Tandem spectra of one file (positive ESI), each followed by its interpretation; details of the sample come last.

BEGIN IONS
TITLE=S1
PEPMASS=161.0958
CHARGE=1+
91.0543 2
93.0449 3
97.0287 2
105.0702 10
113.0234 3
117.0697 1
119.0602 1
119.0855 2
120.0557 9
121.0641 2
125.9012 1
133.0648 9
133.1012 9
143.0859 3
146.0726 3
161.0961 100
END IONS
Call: Ion formula C11H13O+; adduct and structure open. Confidence 1.00. RT 22 s.
Annotated peaks: 161.0961 = C11H13O+ (precursor); 146.0726 = C10H10O+•; 143.0859 = C11H11+; 133.1012 = C10H13+; 133.0648 = C9H9O+; 121.0641 = C8H9O+; 119.0855 = C9H11+; 117.0697 = C9H9+; 105.0702 = C8H9+; 91.0543 = C7H7+

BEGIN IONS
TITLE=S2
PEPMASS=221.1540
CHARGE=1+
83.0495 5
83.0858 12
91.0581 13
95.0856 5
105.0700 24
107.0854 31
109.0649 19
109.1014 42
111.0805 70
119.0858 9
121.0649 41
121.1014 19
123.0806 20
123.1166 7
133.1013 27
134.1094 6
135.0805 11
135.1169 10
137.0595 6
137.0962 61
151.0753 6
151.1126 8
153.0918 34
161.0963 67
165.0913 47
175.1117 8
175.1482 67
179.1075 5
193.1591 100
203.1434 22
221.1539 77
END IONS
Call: Ion formula C14H21O2+; adduct and structure open. Confidence 1.00. RT 28 s.
Annotated peaks: 221.1539 = C14H21O2+ (precursor); 203.1434 = C14H19O+; 193.1591 = C13H21O+; 179.1075 = C11H15O2+; 175.1482 = C13H19+; 175.1117 = C12H15O+; 165.0913 = C10H13O2+; 161.0963 = C11H13O+; 153.0918 = C9H13O2+; 151.1126 = C10H15O+; 151.0753 = C9H11O2+; 137.0962 = C9H13O+; 137.0595 = C8H9O2+; 135.1169 = C10H15+; 135.0805 = C9H11O+; 133.1013 = C10H13+; 123.1166 = C9H15+; 123.0806 = C8H11O+; 121.1014 = C9H13+; 121.0649 = C8H9O+; 119.0858 = C9H11+; 111.0805 = C7H11O+; 109.1014 = C8H13+; 109.0649 = C7H9O+; 107.0854 = C8H11+; 105.0700 = C8H9+; 95.0856 = C7H11+; 83.0858 = C6H11+; 83.0495 = C5H7O+

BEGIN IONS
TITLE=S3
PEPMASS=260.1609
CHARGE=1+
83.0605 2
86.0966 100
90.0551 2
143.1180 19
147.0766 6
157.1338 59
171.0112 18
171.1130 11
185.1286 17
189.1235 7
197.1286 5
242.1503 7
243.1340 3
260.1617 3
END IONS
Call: Ion C11H22N3O4+, likely [M+H]+ of C11H21N3O4; structure open. Confidence 0.97. RT 32 s.
Annotated peaks: 260.1617 = C11H22N3O4+ (precursor); 242.1503 = C11H20N3O3+; 197.1286 = C10H17N2O2+; 189.1235 = C8H17N2O3+; 185.1286 = C9H17N2O2+; 171.1130 = C8H15N2O2+; 157.1338 = C8H17N2O+; 147.0766 = C5H11N2O3+; 143.1180 = C7H15N2O+; 86.0966 = C5H12N+

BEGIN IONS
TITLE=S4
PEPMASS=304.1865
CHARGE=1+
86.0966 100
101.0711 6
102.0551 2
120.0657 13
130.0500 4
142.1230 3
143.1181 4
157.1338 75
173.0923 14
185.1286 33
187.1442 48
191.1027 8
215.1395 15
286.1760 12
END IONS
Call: Ion C13H26N3O5+, likely [M+H]+ of C13H25N3O5; structure open. Class: Polypeptides. Confidence 1.00. RT 32 s.
Possible structures for C13H25N3O5 [M+H]+ (probability): 0.11 Leu-Ala-Thr, CC(C)CC(N)C(=O)NC(C)C(=O)NC(C(=O)O)C(C)O; 0.89 not listed
Annotated peaks: 286.1760 = C13H24N3O4+; 215.1395 = C10H19N2O3+; 191.1027 = C7H15N2O4+; 187.1442 = C9H19N2O2+; 185.1286 = C9H17N2O2+; 173.0923 = C7H13N2O3+; 157.1338 = C8H17N2O+; 120.0657 = C4H10NO3+; 101.0711 = C4H9N2O+; 86.0966 = C5H12N+

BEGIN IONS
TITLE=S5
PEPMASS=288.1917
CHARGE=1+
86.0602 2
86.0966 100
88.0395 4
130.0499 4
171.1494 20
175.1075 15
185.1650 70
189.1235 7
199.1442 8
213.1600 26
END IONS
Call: Ion C13H26N3O4+, likely [M+H]+ of C13H25N3O4; structure open. Class: Polypeptides. Confidence 0.97. RT 33 s.
Annotated peaks: 213.1600 = C11H21N2O2+; 199.1442 = C10H19N2O2+; 189.1235 = C8H17N2O3+; 185.1650 = C10H21N2O+; 175.1075 = C7H15N2O3+; 171.1494 = C9H19N2O+; 130.0499 = C5H8NO3+; 88.0395 = C3H6NO2+; 86.0966 = C5H12N+

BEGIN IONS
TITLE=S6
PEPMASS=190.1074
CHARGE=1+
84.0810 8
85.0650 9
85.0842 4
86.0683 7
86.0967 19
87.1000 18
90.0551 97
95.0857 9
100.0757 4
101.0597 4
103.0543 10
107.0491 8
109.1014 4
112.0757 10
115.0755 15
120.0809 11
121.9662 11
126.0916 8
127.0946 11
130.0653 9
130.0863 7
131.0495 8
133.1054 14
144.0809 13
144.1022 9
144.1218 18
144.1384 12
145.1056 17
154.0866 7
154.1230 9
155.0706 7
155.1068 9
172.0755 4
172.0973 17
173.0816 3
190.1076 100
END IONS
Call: Ion formula C8H16NO4+; adduct and structure open. Class: Carboxylic acids and derivatives. Confidence 1.00. RT 34 s.
Annotated peaks: 190.1076 = C8H16NO4+ (precursor); 172.0973 = C8H14NO3+; 155.0706 = C8H11O3+; 154.0866 = C8H12NO2+; 144.1022 = C7H14NO2+; 130.0863 = C6H12NO2+; 126.0916 = C7H12NO+; 115.0755 = C6H11O2+; 112.0757 = C6H10NO+; 107.0491 = C7H7O+; 101.0597 = C5H9O2+; 100.0757 = C5H10NO+; 95.0857 = C7H11+; 90.0551 = C3H8NO2+; 86.0967 = C5H12N+; 85.0650 = C5H9O+; 84.0810 = C5H10N+

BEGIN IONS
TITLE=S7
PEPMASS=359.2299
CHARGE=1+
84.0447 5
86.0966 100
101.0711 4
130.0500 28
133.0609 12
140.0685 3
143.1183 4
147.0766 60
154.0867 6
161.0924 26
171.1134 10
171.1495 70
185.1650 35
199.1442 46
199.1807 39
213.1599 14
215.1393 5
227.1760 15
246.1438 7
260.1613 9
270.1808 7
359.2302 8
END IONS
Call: Ion C16H31N4O5+, likely [M+H]+ of C16H30N4O5; structure open. Confidence 0.92. RT 34 s.
Annotated peaks: 359.2302 = C16H31N4O5+ (precursor); 270.1808 = C13H24N3O3+; 260.1613 = C11H22N3O4+; 246.1438 = C10H20N3O4+; 227.1760 = C12H23N2O2+; 215.1393 = C10H19N2O3+; 213.1599 = C11H21N2O2+; 199.1807 = C11H23N2O+; 199.1442 = C10H19N2O2+; 185.1650 = C10H21N2O+; 171.1495 = C9H19N2O+; 171.1134 = C8H15N2O2+; 161.0924 = C6H13N2O3+; 154.0867 = C8H12NO2+; 147.0766 = C5H11N2O3+; 133.0609 = C4H9N2O3+; 130.0500 = C5H8NO3+; 86.0966 = C5H12N+; 84.0447 = C4H6NO+

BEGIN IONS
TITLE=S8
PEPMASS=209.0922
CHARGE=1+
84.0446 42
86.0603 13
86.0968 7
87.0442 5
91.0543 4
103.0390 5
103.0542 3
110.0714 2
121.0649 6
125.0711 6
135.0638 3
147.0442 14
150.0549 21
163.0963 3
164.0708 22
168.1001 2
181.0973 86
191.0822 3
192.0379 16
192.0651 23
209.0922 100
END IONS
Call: Ion formula C10H13N2O3+; adduct and structure open. Confidence 1.00. RT 35 s.
Annotated peaks: 209.0922 = C10H13N2O3+ (precursor); 192.0651 = C10H10NO3+; 181.0973 = C9H13N2O2+; 164.0708 = C9H10NO2+; 150.0549 = C8H8NO2+; 147.0442 = C9H7O2+; 125.0711 = C6H9N2O+; 121.0649 = C8H9O+; 103.0390 = C4H7O3+; 91.0543 = C7H7+; 87.0442 = C4H7O2+; 86.0603 = C4H8NO+; 84.0446 = C4H6NO+

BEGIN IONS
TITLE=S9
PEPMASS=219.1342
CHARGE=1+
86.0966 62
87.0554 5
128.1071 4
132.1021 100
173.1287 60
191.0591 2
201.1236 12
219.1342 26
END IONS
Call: Level 2: Serylleucine | C9H18N2O4 | [M+H]+ | CC(C)CC(NC(=O)C(N)CO)C(=O)O Stereochemistry is not determined. Belongs to Organic acids and derivatives / Carboxylic acids and derivatives. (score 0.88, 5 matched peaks). RT 35 s.
Annotated peaks: 219.1342 = C9H19N2O4+ (precursor); 201.1236 = C9H17N2O3+; 173.1287 = C8H17N2O2+; 132.1021 = C6H14NO2+; 87.0554 = C3H7N2O+; 86.0966 = C5H12N+

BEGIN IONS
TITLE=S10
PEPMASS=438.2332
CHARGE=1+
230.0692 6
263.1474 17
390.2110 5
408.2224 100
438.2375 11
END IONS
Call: No confident match or formula. RT 36 s.

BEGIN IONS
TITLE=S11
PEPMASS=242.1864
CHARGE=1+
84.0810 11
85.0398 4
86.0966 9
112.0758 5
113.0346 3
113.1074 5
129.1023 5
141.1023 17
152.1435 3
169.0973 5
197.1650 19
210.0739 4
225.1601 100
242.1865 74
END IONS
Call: Ion C12H24N3O2+, likely [M+H]+ of C12H23N3O2; structure open. Confidence 0.74. RT 37 s.
Possible structures for C12H23N3O2 [M+H]+ (probability): 0.40 3-(4-aminobutyl)-6-(2-methylpropyl)piperazine-2,5-dione, CC(C)CC1NC(=O)C(CCCCN)NC1=O; 0.10 3-(4-aminobutyl)-6-[(2S)-butan-2-yl]piperazine-2,5-dione, CCC(C)C1NC(=O)C(CCCCN)NC1=O (in silico); 0.50 not listed
Annotated peaks: 242.1865 = C12H24N3O2+ (precursor); 225.1601 = C12H21N2O2+; 197.1650 = C11H21N2O+; 169.0973 = C8H13N2O2+; 141.1023 = C7H13N2O+; 129.1023 = C6H13N2O+; 113.1074 = C6H13N2+; 112.0758 = C6H10NO+; 86.0966 = C5H12N+; 85.0398 = C3H5N2O+; 84.0810 = C5H10N+

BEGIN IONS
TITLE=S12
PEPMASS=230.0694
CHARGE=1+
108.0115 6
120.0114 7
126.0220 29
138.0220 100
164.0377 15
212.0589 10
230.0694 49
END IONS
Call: Putatively TES (C6H15NO6S, [M+H]+): O=S(=O)(O)CCNC(CO)(CO)CO. Belongs to Organic acids and derivatives / Organic sulfonic acids and derivatives. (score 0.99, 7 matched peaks). RT 37 s.
Annotated peaks: 230.0694 = C6H16NO6S+ (precursor); 212.0589 = C6H14NO5S+; 164.0377 = C5H10NO3S+; 138.0220 = C3H8NO3S+; 126.0220 = C2H8NO3S+; 120.0114 = C3H6NO2S+; 108.0115 = C2H6NO2S+

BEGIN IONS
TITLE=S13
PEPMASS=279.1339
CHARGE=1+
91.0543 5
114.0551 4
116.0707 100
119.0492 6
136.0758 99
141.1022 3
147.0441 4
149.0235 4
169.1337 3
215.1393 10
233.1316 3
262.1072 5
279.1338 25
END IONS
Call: [M+H]+ of tyrosyl-proline (C14H18N2O4); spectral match. NC(Cc1ccc(O)cc1)C(=O)N1CCCC1C(=O)O. Belongs to Carboxylic acids and derivatives. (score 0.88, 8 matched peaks). RT 38 s.
Annotated peaks: 279.1338 = C14H19N2O4+ (precursor); 262.1072 = C14H16NO4+; 147.0441 = C9H7O2+; 136.0758 = C8H10NO+ tyrosine immonium; 119.0492 = C8H7O+; 116.0707 = C5H10NO2+ (piece *N1CCCC1C(=O)O); 114.0551 = C5H8NO2+ (piece *N1CCCC1C(=O)O); 91.0543 = C7H7+ benzyl/tropylium

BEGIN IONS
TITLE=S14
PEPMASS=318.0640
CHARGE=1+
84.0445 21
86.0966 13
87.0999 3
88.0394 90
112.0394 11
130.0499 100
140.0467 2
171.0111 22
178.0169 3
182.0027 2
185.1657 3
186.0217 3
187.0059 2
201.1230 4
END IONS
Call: Ion C12H16NO7S+, likely [M+H]+ of C12H15NO7S; structure open. Class: Carboxylic acids and derivatives. Confidence 0.96. RT 39 s.
Annotated peaks: 171.0111 = C7H7O3S+; 130.0499 = C5H8NO3+; 112.0394 = C5H6NO2+; 88.0394 = C3H6NO2+; 86.0966 = C5H12N+; 84.0445 = C4H6NO+

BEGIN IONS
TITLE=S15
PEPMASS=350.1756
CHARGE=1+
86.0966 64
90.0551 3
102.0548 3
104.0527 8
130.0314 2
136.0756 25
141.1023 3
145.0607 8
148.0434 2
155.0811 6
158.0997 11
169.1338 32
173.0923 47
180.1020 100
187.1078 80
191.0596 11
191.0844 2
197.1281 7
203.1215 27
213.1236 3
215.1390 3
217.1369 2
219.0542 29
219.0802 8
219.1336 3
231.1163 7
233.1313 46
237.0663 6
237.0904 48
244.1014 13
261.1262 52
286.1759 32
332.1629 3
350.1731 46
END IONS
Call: Ion C14H28N3O5S+, likely [M+H]+ of C14H27N3O5S; structure open. Class: Polypeptides. Confidence 0.96. RT 39 s.
Annotated peaks: 350.1731 = C14H28N3O5S+ (precursor); 286.1759 = C13H24N3O4+; 261.1262 = C11H21N2O3S+; 244.1014 = C11H18NO3S+; 237.0904 = C8H17N2O4S+; 233.1313 = C10H21N2O2S+; 231.1163 = C10H19N2O2S+; 219.0802 = C8H15N2O3S+; 203.1215 = C9H19N2OS+; 197.1281 = C10H17N2O2+; 187.1078 = C8H15N2O3+; 180.1020 = C10H14NO2+; 173.0923 = C7H13N2O3+; 169.1338 = C9H17N2O+; 158.0997 = C8H16NS+; 155.0811 = C7H11N2O2+; 145.0607 = C5H9N2O3+; 136.0756 = C8H10NO+; 104.0527 = C4H10NS+; 86.0966 = C5H12N+

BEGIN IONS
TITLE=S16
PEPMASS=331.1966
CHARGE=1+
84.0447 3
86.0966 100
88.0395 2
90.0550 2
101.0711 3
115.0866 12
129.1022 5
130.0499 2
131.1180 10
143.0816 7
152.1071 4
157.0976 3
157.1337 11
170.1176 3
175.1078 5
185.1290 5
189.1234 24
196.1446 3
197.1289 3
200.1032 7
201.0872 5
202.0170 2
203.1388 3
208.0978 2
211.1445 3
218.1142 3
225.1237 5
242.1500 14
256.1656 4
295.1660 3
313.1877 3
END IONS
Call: Ion C14H27N4O5+, likely [M+H]+ of C14H26N4O5; structure open. Confidence 0.94. RT 40 s.
Annotated peaks: 256.1656 = C12H22N3O3+; 242.1500 = C11H20N3O3+; 225.1237 = C11H17N2O3+; 201.0872 = C8H13N2O4+; 200.1032 = C8H14N3O3+; 189.1234 = C8H17N2O3+; 185.1290 = C9H17N2O2+; 175.1078 = C7H15N2O3+; 157.1337 = C8H17N2O+; 152.1071 = C9H14NO+; 143.0816 = C6H11N2O2+; 131.1180 = C6H15N2O+; 129.1022 = C6H13N2O+; 115.0866 = C5H11N2O+; 86.0966 = C5H12N+

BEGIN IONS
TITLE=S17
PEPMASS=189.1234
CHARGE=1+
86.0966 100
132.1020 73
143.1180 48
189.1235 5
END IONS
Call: Ion formula C8H17N2O3+; adduct and structure open. Class: Carboxylic acids and derivatives. Confidence 1.00. RT 40 s.
Annotated peaks: 189.1235 = C8H17N2O3+ (precursor); 143.1180 = C7H15N2O+; 132.1020 = C6H14NO2+; 86.0966 = C5H12N+

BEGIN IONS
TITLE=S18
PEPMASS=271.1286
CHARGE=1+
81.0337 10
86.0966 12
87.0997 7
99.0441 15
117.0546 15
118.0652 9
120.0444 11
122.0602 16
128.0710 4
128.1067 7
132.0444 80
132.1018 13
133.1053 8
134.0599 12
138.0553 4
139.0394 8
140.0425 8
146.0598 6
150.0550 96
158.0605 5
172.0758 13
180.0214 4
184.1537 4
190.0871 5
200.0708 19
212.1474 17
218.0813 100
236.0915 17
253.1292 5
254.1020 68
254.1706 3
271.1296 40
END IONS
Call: Ion formula C12H19N2O5+; adduct and structure open. Confidence 0.95. RT 42 s.
Annotated peaks: 271.1296 = C12H19N2O5+ (precursor); 254.1020 = C12H16NO5+; 236.0915 = C12H14NO4+; 218.0813 = C12H12NO3+; 200.0708 = C12H10NO2+; 190.0871 = C11H12NO2+; 172.0758 = C11H10NO+; 158.0605 = C10H8NO+; 150.0550 = C8H8NO2+; 146.0598 = C9H8NO+; 139.0394 = C7H7O3+; 138.0553 = C7H8NO2+; 134.0599 = C8H8NO+; 132.1018 = C6H14NO2+; 132.0444 = C8H6NO+; 128.1067 = C7H14NO+; 122.0602 = C7H8NO+; 120.0444 = C7H6NO+; 118.0652 = C8H8N+; 117.0546 = C5H9O3+; 99.0441 = C5H7O2+; 86.0966 = C5H12N+; 81.0337 = C5H5O+

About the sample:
Species: Amycolatopsis
Acquired on: Q-Exactive
Preparation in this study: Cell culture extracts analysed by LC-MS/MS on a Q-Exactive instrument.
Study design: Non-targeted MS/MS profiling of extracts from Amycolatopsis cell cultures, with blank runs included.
Material: cell culture extract
Method: Q-Exactive LC-MS/MS
Project: Amycolatopsis Extracts
